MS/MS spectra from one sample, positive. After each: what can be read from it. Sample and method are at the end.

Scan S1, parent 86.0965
[86.096,96] C5H12N+ precursor
[69.070,100] C5H9+ (loss of NH3)
[58.066,83] C3H8N+ (loss of C2H4)
[57.933,30]
[56.932,6]
[55.934,40]
[44.050,43] C2H6N+ (loss of C3H6)
[41.038,21] C3H5+ (loss of C2H7N)
[40.970,71]
Ion formula C5H12N+; adduct and structure open.

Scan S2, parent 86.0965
[86.095,100]
[69.035,13]
[57.941,37]
[56.935,16]
[44.050,41] C2H6N+ (loss of C3H6)
[44.012,9]
[41.039,67] C3H5+ (loss of C2H7N)
Likely formula C5H11N ([M+H]+, ion C5H12N+).

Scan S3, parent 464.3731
[431.035,8]
[413.846,8]
[400.866,15]
[368.802,10]
[367.793,9]
[338.820,9]
[328.929,8]
[290.919,21]
[289.196,9]
[275.063,14]
[74.097,18]
[71.085,22] C5H11+
[57.070,34] C4H9+
[46.066,100]
Ion formula C28H50NO4+; adduct and structure open.

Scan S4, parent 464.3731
[413.837,6]
[396.992,6]
[385.293,14]
[371.793,11]
[368.793,22]
[328.839,13]
[277.907,6]
[253.808,21]
[187.129,9]
[100.111,19] C6H14N+
[74.098,6]
[71.084,15]
[59.047,9]
[46.065,100] C2H8N+
Ion formula C28H50NO4+; adduct and structure open.

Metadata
Organism or sample type: Homo sapiens
Mass spectrometer: 6545 Q-TOF LC/MS
Title: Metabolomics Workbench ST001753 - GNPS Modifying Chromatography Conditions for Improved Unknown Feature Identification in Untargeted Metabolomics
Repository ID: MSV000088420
